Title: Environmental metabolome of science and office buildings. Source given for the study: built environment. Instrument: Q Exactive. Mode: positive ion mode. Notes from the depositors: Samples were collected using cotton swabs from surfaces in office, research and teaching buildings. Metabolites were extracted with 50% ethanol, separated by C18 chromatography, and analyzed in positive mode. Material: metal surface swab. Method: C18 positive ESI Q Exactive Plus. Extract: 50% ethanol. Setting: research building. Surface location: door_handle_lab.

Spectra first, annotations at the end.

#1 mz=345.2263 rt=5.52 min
strong (>30%): 189.112 [C9H17O4+ (C9H16O2 lost)] 125.096 [C8H13O+]
medium (5-30%): 97.101 [C7H13+] 139.112 [C9H15O+] 175.096 [C8H15O4+ (C10H18O2 lost)] 83.085 [C6H11+] 203.128 [C10H19O4+ (C8H14O2 lost)] 171.101 [C9H15O3+ (C9H18O3 lost)] 327.217 [C18H31O5+ (H2O lost)] 153.091 [C9H13O2+ (C9H20O4 lost)] 107.085 [C8H11+] 157.122 [C9H17O2+ (C9H16O4 lost)] 121.101 [C9H13+] 81.070 [C6H9+]
#2 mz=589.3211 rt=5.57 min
strong (>30%): 227.127 [C12H19O4+] 189.112 [C9H17O4+] 125.096 [C8H13O+] 213.112 [C11H17O4+] 401.217 [C20H33O8+ (C9H16O4 lost)] 383.206 [C20H31O7+] 97.101 [C7H13+]
medium (5-30%): 83.085 [C6H11+] 175.096 [C8H15O4+] 415.232 [C21H35O8+ (C8H14O4 lost)] 153.091 [C9H13O2+] 397.221 [C21H33O7+ (C8H16O5 lost)] 553.300 [C29H45O10+ (2 H2O lost)] 111.080 [C7H11O+]
#3 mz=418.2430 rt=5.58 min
strong (>30%): 201.112 [C10H17O4+] 129.054 [C6H9O3+] 401.217 [C20H33O8+ (NH3 lost)] 229.143 [C12H21O4+ (C8H15NO4 lost)] 147.065 [C6H11O4+]
medium (5-30%): 111.044 [C6H7O2+] 183.101 [C10H15O3+] 383.244 109.101 [C8H13+] 101.060 [C5H9O2+] 329.159 [C16H25O7+ (C4H11NO lost)] 173.117 [C9H17O3+] 55.054 [C4H7+] 67.054 [C5H7+]
#4 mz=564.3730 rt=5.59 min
strong (>30%): 125.096 [C8H13O+] 387.237 [C20H35O7+ (C8H19NO3 lost)] 189.112 [C9H17O4+] 97.101 [C7H13+] 227.128 [C12H19O4+] 359.242 [C19H35O6+] 369.226
medium (5-30%): 529.341 245.138 [C12H21O5+] 143.107 [C8H15O2+] 107.085 [C8H11+] 217.143 [C11H21O4+] 123.042 83.085 [C6H11+]
#5 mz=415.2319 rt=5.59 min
strong (>30%): 125.096 [C8H13O+] 189.112 [C9H17O4+] 97.101 [C7H13+] 415.233 [precursor] 227.128 [C12H19O4+ (C9H16O4 lost)]
medium (5-30%): 83.085 [C6H11+] 119.085 [C9H11+] 107.085 [C8H11+] 55.055 [C4H7+] 397.222 [C21H33O7+ (H2O lost)] 171.101 [C9H15O3+] 135.080 [C9H11O+] 67.054 [C5H7+] 153.091 [C9H13O2+]
#6 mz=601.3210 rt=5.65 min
strong (>30%): 227.127 [C12H19O4+] 189.112 [C9H17O4+] 413.217 [C21H33O8+ (C9H16O4 lost)] 123.080 [C8H11O+] 125.096 [C8H13O+] 583.310 [C30H47O11+ (H2O lost)] 397.222 [C21H33O7+]
medium (5-30%): 97.101 [C7H13+] 153.091 [C9H13O2+] 187.096 [C9H15O4+] 95.085 [C7H11+] 141.091 [C8H13O2+] 81.070 [C6H9+] 171.101 [C9H15O3+]
#7 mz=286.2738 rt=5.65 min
strong (>30%): 268.263 [C17H34NO+ (H2O lost)] 286.274 [precursor]
medium (5-30%): 113.060 [C6H9O2+ (C11H27N lost)] 100.076 [C5H10NO+ (C12H26O lost)] 269.267 86.060 [C4H8NO+]
#8 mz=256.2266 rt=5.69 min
strong (>30%): 95.085 [C7H11+ (C8H19NO2 lost)] 69.070 [C5H9+ (C10H21NO2 lost)] 97.101 [C7H13+ (C8H17NO2 lost)] 81.070 [C6H9+ (C9H21NO2 lost)] 83.085 [C6H11+ (C9H19NO2 lost)] 203.179 [C15H23+ (2 H2O + NH3 lost)] 109.101 [C8H13+ (C7H17NO2 lost)] 221.190 [C15H25O+ (H2O + NH3 lost)] 256.227 [precursor] 121.101 [C9H13+ (C6H17NO2 lost)] 67.054 [C5H7+ (C10H23NO2 lost)] 111.117 [C8H15+ (C7H15NO2 lost)] 123.117 [C9H15+ (C6H15NO2 lost)]
medium (5-30%): 71.086 [C5H11+ (C10H19NO2 lost)]
#9 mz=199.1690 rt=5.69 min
strong (>30%): 69.070 [C5H9+ (C7H14O2 lost)] 163.148 [C12H19+ (2 H2O lost)] 146.961 83.085 [C6H11+ (C6H12O2 lost)] 158.154 111.117 [C8H15+ (C4H8O2 lost)] 128.951 125.002 97.101 [C7H13+ (C5H10O2 lost)] 81.070 [C6H9+ (C6H14O2 lost)] 107.085 [C8H11+ (C4H12O2 lost)] 158.961 181.158 [C12H21O+ (H2O lost)] 176.013
#10 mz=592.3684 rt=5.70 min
strong (>30%): 189.112 [C9H17O4+] 227.127 [C12H19O4+] 125.096 [C8H13O+] 387.237 [C20H35O7+] 369.227 [C20H33O6+] 97.101 [C7H13+] 415.232 [C21H35O8+ (C8H19NO3 lost)] 539.321 [C29H47O9+ (2 H2O + NH3 lost)] 557.331 [C29H49O10+ (H2O + NH3 lost)]
medium (5-30%): 245.138 [C12H21O5+] 171.101 [C9H15O3+] 397.221 107.085 [C8H11+] 153.091 [C9H13O2+]
#11 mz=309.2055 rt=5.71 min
strong (>30%): 111.044 [C6H7O2+ (C12H22O2 lost)]
medium (5-30%): 291.195 [C18H27O3+ (H2O lost)] 309.205 [precursor] 81.070 [C6H9+] 163.148 [C12H19+ (C6H10O4 lost)]
weak (<5%): 95.085 [C7H11+] 107.085 [C8H11+] 121.101 [C9H13+ (C9H16O4 lost)] 83.085 [C6H11+] 263.200 [C17H27O2+ (CH2O2 lost)] 97.101 [C7H13+] 181.159 [C12H21O+ (C6H8O3 lost)] 83.049 [C5H7O+] 129.054 [C6H9O3+ (C12H20O lost)]
#12 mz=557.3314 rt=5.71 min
strong (>30%): 189.112 [C9H17O4+] 125.096 [C8H13O+] 97.101 [C7H13+] 227.127 [C12H19O4+] 557.332 [precursor] 369.227 [C20H33O6+ (C9H16O4 lost)]
medium (5-30%): 539.321 [C29H47O9+ (H2O lost)] 89.060 [C4H9O2+] 153.091 [C9H13O2+] 83.085 [C6H11+] 107.085 [C8H11+] 55.055 [C4H7+] 143.107 [C8H15O2+] 171.101 [C9H15O3+]
#13 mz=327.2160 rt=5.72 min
strong (>30%): 111.044 101.060 [C5H9O2+] 129.054 [C6H9O3+ (C12H22O2 lost)] 147.065 [C6H11O4+ (C12H20O lost)] 163.148 [C12H19+ (C6H12O5 lost)] 181.158 [C12H21O+ (C6H10O4 lost)]
medium (5-30%): 83.049 [C5H7O+] 55.054 [C4H7+] 83.085 [C6H11+] 199.169 81.070 [C6H9+] 97.101 [C7H13+] 107.085 [C8H11+] 121.101 [C9H13+]
#14 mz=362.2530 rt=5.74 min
strong (>30%): 129.054 [C6H9O3+] 147.065 [C6H11O4+] 199.169 [C12H23O2+ (C6H13NO4 lost)] 111.044 [C6H7O2+] 101.060 [C5H9O2+] 327.216 [C18H31O5+ (H2O + NH3 lost)] 181.158 [C12H21O+ (C6H15NO5 lost)] 163.148 [C12H19+ (C6H17NO6 lost)]
medium (5-30%): 81.070 [C6H9+] 121.101 [C9H13+] 107.085 [C8H11+] 309.206 [C18H29O4+ (2 H2O + NH3 lost)] 83.049 [C5H7O+] 83.085 [C6H11+]
#15 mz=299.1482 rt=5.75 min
strong (>30%): 135.080 [C9H11O+ (C6H12O5 lost)] 69.034 [C4H5O+] 129.054 [C6H9O3+ (C9H14O3 lost)] 107.085 [C8H11+ (C7H12O6 lost)]
medium (5-30%): 111.044 [C6H7O2+ (C9H16O4 lost)] 147.065 [C6H11O4+ (C9H12O2 lost)] 83.049 [C5H7O+] 85.028 [C4H5O2+] 165.076 [C6H13O5+ (C9H10O lost)] 87.044 [C4H7O2+] 103.039 [C4H7O3+ (C11H16O3 lost)] 136.084 99.044 [C5H7O2+] 119.085 [C9H11+ (C6H12O6 lost)]
#16 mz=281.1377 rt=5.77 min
strong (>30%): 135.080 [C9H11O+ (C6H10O4 lost)] 69.034 [C4H5O+] 107.085 [C8H11+ (C7H10O5 lost)]
medium (5-30%): 129.054 [C6H9O3+ (C9H12O2 lost)] 83.049 [C5H7O+ (C10H14O4 lost)] 111.044 [C6H7O2+ (C9H14O3 lost)] 147.065 [C6H11O4+ (C9H10O lost)] 85.028 [C4H5O2+ (C11H16O3 lost)] 57.034 [C3H5O+] 91.039 [C3H7O3+ (C12H14O2 lost)] 119.085 [C9H11+ (C6H10O5 lost)] 61.029 [C2H5O2+] 81.033 [C5H5O+] 136.084
#17 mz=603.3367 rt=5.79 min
strong (>30%): 227.128 [C12H19O4+] 189.112 [C9H17O4+] 415.232 [C21H35O8+ (C9H16O4 lost)] 125.096 [C8H13O+] 397.222 [C21H33O7+] 97.101 [C7H13+]
medium (5-30%): 153.091 [C9H13O2+] 567.316 [C30H47O10+ (2 H2O lost)] 171.101 [C9H15O3+] 585.326 [C30H49O11+ (H2O lost)] 379.211 [C21H31O6+] 245.138 [C12H21O5+] 83.085 [C6H11+] 549.305 [C30H45O9+ (3 H2O lost)]
#18 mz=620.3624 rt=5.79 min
strong (>30%): 227.128 [C12H19O4+] 415.232 [C21H35O8+] 397.222 [C21H33O7+] 189.112 [C9H17O4+] 125.096 [C8H13O+]
medium (5-30%): 97.101 [C7H13+] 567.316 [C30H47O10+ (2 H2O + NH3 lost)] 585.326 [C30H49O11+ (H2O + NH3 lost)] 171.101 [C9H15O3+] 153.091 [C9H13O2+] 245.138 [C12H21O5+] 379.211 549.305 [C30H45O9+ (H9NO3 lost)] 416.236
#19 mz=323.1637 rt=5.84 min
strong (>30%): 323.163 [precursor] 176.083 [C11H12O2+•] 151.075 [C9H11O2+ (C12H12O lost)] 133.065 [C9H9O+ (C12H14O2 lost)]
medium (5-30%): 107.049 [C7H7O+] 177.091 [C11H13O2+ (C10H10O lost)] 185.096 [C13H13O+ (C8H10O2 lost)] 161.059 [C10H9O2+ (C11H14O lost)] 147.080 [C10H11O+ (C11H12O2 lost)] 281.117 [C18H17O3+ (C3H6 lost)] 230.130 [C15H18O2+•] 189.091 [C12H13O2+ (C9H10O lost)] 243.101 [C15H15O3+ (C6H8 lost)] 175.075 [C11H11O2+ (C10H12O lost)]
#20 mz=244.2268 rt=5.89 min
strong (>30%): 62.060 [C2H8NO+ (C12H22O lost)]
medium (5-30%): 244.227 [precursor] 227.200 [C14H27O2+ (NH3 lost)] 57.070 [C4H9+ (C10H21NO2 lost)] 71.086 [C5H11+ (C9H19NO2 lost)] 95.085 [C7H11+ (C7H19NO2 lost)]
weak (<5%): 226.216 [C14H28NO+ (H2O lost)] 85.101 226.180 109.101 [C8H13+ (C6H17NO2 lost)] 58.065

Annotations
1 (345.2263): Ion C18H33O6+, likely [M+H]+ of C18H32O6; structure open. Likely class: Fatty Acyls.
2 (589.3211): Composition C29H49O12+; not identified further. Likely class: Glycerolipids.
3 (418.2430): Composition C20H36NO8+; not identified further.
4 (564.3730): Ion C28H54NO10+, likely [M+NH4]+ of C28H50O10; structure open. Estimated probability 0.93.
5 (415.2319): Composition C21H35O8+; not identified further.
6 (601.3210): Ion C30H49O12+, likely [M+H]+ of C30H48O12; structure open.
7 (286.2738): Ion C17H36NO2+, likely [M+H]+ of C17H35NO2; structure open. Estimated probability 0.93.
8 (256.2266): Composition C15H30NO2+; not identified further.
9 (199.1690): Composition C12H23O2+; not identified further. May be an in-source fragment. Estimated probability 1.00.
10 (592.3684): Ion C29H54NO11+, likely [M+NH4]+ of C29H50O11; structure open.
11 (309.2055): Composition C18H29O4+; not identified further.
12 (557.3314): Composition C29H49O10+; not identified further.
13 (327.2160): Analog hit: 3-hydroxylauroyl glutamic acid | CCCCCCCCCC(O)CC(=O)NC(CCC(=O)O)C(=O)O | [M+H-H2O]+ | delta -0.9952 | +CH -N. That gives C18H31O5+. The link is tentative. Co-elutes with 14, which gives this ion as a fragment: possibly formed in the source.
14 (362.2530): Ion C18H36NO6+, likely [M+NH4]+ of C18H32O6; structure open. Likely class: Fatty Acyls. Estimated probability 0.99.
Chance of each structure for C18H32O6 [M+NH4]+: 12% O=C(O)CCCCCCCCCCCOC(=O)CCCCC(=O)O (in silico); 88% something else
15 (299.1482): Ion C15H23O6+, likely [M+H]+ of C15H22O6; structure open.
Chance of each structure for C15H22O6 [M+H]+: 14% Cc1ccc(C2OCC(O)C(C(O)C(O)CO)O2)cc1C; 11% Cc1ccc(C2OC(CO)C(O)C(C(O)CO)O2)cc1C; 5% Cc1ccc(C2OCC(O)C(C(O)C(O)CO)O2)c(C)c1; 70% something else
16 (281.1377): Composition C15H21O5+; not identified further. Estimated probability 1.00.
Chance of each structure for C15H22O6 [M+H-H2O]+: 27% Cc1ccc(C2OC(CO)C(O)C(C(O)CO)O2)cc1C; 9% Cc1ccc(C2OCC(O)C(C(O)C(O)CO)O2)cc1C; 7% Cc1ccc(C2OCC(O)C(C(O)C(O)CO)O2)c(C)c1; 57% something else
17 (603.3367): Composition C30H51O12+; not identified further.
18 (620.3624): Ion formula probably C30H54NO12+.
19 (323.1637): Ion formula probably C21H23O3+. Another ion of the same compound would help confirm this. Estimated probability 0.76.
20 (244.2268): Neutral formula C14H29NO2 ([M+H]+); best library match N-lauroylethanolamine, SMILES CCCCCCCCCCCC(=O)NCCO. Lipid shorthand: NAE 12:0. The spectrum does not place double bonds or branches. Belongs to Organic nitrogen compounds > Organonitrogen compounds.
